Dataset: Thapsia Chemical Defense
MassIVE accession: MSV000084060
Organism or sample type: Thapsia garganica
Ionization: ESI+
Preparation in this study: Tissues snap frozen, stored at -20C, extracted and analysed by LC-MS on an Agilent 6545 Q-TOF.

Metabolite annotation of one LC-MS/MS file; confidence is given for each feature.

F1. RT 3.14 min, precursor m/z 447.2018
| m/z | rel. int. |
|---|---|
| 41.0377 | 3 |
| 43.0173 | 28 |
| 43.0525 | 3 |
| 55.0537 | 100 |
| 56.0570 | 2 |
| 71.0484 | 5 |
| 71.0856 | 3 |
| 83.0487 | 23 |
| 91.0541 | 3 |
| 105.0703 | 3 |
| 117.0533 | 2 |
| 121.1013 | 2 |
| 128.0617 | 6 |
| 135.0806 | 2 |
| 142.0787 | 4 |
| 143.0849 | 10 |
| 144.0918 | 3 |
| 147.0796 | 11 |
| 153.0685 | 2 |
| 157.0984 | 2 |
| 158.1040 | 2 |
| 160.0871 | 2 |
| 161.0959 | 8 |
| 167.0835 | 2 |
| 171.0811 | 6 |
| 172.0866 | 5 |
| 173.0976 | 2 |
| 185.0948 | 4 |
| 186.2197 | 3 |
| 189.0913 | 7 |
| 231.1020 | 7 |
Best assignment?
Ion C24H31O8+, likely [M+H]+ of C24H30O8; structure open.
Peaks: m/z 43.0173 C2H3O+ | m/z 55.0537 C4H7+ | m/z 71.0484 C4H7O+ | m/z 83.0487 C5H7O+ | m/z 143.0849 C11H11+ | m/z 147.0796 C10H11O+ | m/z 161.0959 C11H13O+ | m/z 171.0811 C12H11O+ | m/z 185.0948 C13H13O+ | m/z 189.0913 C12H13O2+ | m/z 231.1020 C14H15O3+

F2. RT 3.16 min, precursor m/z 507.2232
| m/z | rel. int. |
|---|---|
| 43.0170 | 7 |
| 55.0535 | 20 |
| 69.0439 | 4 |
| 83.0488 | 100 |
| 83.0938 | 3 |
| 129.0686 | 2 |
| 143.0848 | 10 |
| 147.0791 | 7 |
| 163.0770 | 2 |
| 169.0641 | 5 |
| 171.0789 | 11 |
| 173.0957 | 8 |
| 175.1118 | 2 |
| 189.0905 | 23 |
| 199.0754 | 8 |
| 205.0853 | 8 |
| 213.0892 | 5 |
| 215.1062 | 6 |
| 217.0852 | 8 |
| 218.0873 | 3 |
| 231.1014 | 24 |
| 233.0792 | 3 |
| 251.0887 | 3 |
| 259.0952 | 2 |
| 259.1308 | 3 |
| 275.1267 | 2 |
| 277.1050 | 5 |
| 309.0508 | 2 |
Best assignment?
Composition C26H35O10+; not identified further.
Peaks: m/z 43.0170 C2H3O+ | m/z 55.0535 C4H7+ | m/z 83.0488 C5H7O+ | m/z 143.0848 C11H11+ | m/z 147.0791 C10H11O+ | m/z 169.0641 C12H9O+ | m/z 171.0789 C12H11O+ | m/z 173.0957 C12H13O+ | m/z 189.0905 C12H13O2+ | m/z 199.0754 C13H11O2+ | m/z 205.0853 C12H13O3+ | m/z 213.0892 C14H13O2+ | m/z 215.1062 C14H15O2+ | m/z 217.0852 C13H13O3+ | m/z 231.1014 C14H15O3+ | m/z 277.1050 C15H17O5+

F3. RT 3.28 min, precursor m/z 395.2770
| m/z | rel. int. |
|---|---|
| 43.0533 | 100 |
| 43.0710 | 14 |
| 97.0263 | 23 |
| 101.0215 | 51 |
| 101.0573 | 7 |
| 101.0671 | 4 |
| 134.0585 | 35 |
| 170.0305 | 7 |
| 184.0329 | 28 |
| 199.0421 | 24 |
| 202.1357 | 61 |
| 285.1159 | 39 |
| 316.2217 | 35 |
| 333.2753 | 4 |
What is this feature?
No annotation.

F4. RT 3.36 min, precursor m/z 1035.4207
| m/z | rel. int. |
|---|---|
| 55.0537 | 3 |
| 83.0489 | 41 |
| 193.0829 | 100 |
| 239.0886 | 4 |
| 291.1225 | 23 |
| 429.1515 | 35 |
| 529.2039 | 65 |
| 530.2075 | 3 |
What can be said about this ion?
Composition C52H68NaO20+; not identified further. Likely class: Benzodioxoles.
Peaks: m/z 83.0489 C5H7O+ | m/z 193.0829 C9H14NaO3+ | m/z 291.1225 C16H19O5+

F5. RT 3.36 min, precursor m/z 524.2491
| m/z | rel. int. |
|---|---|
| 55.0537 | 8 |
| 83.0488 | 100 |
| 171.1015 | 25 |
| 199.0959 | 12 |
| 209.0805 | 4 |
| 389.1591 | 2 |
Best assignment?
Ion C26H38NO10+, likely [M+NH4]+ of C26H34O10; structure open. Likely class: Benzodioxoles.
Chance of each structure for C26H34O10 [M+NH4]+: Neohelmanthicin A, CC=C(C)C(=O)OC(c1cc(OC)c2c(c1)OCO2)C(C)OC(=O)C(C)(O)C(C)OC(=O)C(C)=CC (0.42) | something else (0.58)
Peaks: m/z 55.0537 C4H7+ | m/z 83.0488 C5H7O+ | m/z 171.1015 C9H15O3+ | m/z 199.0959 C10H15O4+

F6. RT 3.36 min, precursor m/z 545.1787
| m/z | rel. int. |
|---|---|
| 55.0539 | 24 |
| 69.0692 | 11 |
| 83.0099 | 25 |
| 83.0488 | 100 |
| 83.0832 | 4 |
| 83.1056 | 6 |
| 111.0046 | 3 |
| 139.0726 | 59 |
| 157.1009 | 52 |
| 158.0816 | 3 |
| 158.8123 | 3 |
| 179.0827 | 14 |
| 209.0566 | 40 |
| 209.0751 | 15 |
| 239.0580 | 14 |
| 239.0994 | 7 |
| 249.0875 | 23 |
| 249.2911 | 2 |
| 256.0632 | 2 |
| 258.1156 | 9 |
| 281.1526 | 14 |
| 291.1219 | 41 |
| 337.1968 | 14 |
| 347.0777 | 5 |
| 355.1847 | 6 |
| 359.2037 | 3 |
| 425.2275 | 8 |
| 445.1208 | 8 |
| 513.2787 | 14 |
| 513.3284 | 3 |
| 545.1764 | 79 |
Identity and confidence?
Ion C26H34KO10+, likely [M+K]+ of C26H34O10; structure open. Likely class: Benzodioxoles. This ion alone may not settle the call.
Peaks: m/z 55.0539 C4H7+ | m/z 69.0692 C5H9+ | m/z 83.0488 C5H7O+ | m/z 157.1009 C12H13+ | m/z 179.0827 C9H16KO+ | m/z 209.0566 C9H14KO3+ | m/z 249.0875 C12H18KO3+ | m/z 347.0777 C17H15O8+ | m/z 545.1764 precursor

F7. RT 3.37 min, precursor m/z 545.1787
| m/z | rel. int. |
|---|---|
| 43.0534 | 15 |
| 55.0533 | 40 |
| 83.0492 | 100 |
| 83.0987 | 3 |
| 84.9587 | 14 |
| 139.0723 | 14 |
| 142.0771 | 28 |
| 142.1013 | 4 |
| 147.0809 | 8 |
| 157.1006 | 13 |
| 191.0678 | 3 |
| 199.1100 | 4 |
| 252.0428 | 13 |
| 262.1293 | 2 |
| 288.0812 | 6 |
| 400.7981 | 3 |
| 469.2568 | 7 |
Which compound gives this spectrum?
Ion C26H34KO10+, likely [M+K]+ of C26H34O10; structure open. This ion alone may not settle the call.
Peaks: m/z 43.0534 C3H7+ | m/z 55.0533 C4H7+ | m/z 83.0492 C5H7O+ | m/z 142.0771 C11H10+• | m/z 147.0809 C10H11O+ | m/z 157.1006 C12H13+ | m/z 252.0428 C15H8O4+•

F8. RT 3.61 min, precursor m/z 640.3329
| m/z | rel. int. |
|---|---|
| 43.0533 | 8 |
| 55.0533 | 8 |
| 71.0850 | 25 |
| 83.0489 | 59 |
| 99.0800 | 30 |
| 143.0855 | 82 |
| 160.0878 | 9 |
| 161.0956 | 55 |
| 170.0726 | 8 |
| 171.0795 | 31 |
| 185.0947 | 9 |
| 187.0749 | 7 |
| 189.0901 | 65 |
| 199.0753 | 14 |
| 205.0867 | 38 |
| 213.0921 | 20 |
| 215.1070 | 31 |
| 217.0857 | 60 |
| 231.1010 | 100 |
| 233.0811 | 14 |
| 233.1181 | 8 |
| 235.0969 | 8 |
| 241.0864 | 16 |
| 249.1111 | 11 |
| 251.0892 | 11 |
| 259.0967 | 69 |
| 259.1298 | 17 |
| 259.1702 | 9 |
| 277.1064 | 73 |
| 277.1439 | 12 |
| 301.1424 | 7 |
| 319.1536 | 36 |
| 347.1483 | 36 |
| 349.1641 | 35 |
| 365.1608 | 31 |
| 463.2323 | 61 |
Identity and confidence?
Ion C32H50NO12+, likely [M+NH4]+ of C32H46O12; structure open.
Chance of each structure for C32H46O12 [M+NH4]+: thapsigargicin, CC=C(C)C(=O)OC1C(C)=C2C(C1OC(=O)CCCCC)C(C)(OC(C)=O)CC(OC(=O)CCC)C1(O)C2OC(=O)C1(C)O (0.43) | CC=C(C)C(=O)OC1C(C)=C2C(C1OC(=O)CCCC)C(C)(OC(C)=O)CC(OC(=O)C(C)CC)C1(O)C2OC(=O)C1(C)O (0.07) | something else (0.50)
Peaks: m/z 43.0533 C3H7+ | m/z 55.0533 C4H7+ | m/z 71.0850 C5H11+ | m/z 83.0489 C5H7O+ | m/z 99.0800 C6H11O+ | m/z 143.0855 C11H11+ | m/z 161.0956 C11H13O+ | m/z 171.0795 C12H11O+ | m/z 185.0947 C13H13O+ | m/z 187.0749 C12H11O2+ | m/z 189.0901 C12H13O2+ | m/z 199.0753 C13H11O2+ | m/z 205.0867 C12H13O3+ | m/z 213.0921 C14H13O2+ | m/z 215.1070 C14H15O2+ | m/z 217.0857 C13H13O3+ | m/z 231.1010 C14H15O3+ | m/z 233.0811 C13H13O4+ | m/z 233.1181 C14H17O3+ | m/z 235.0969 C13H15O4+ | m/z 241.0864 C15H13O3+ | m/z 249.1111 C14H17O4+ | m/z 251.0892 C13H15O5+ | m/z 259.0967 C15H15O4+ | m/z 259.1702 C17H23O2+ | m/z 277.1064 C15H17O5+ | m/z 277.1439 C16H21O4+ | m/z 301.1424 C18H21O4+ | m/z 319.1536 C18H23O5+ | m/z 347.1483 C19H23O6+ | m/z 349.1641 C19H25O6+ | m/z 365.1608 C19H25O7+ | m/z 463.2323 C25H35O8+
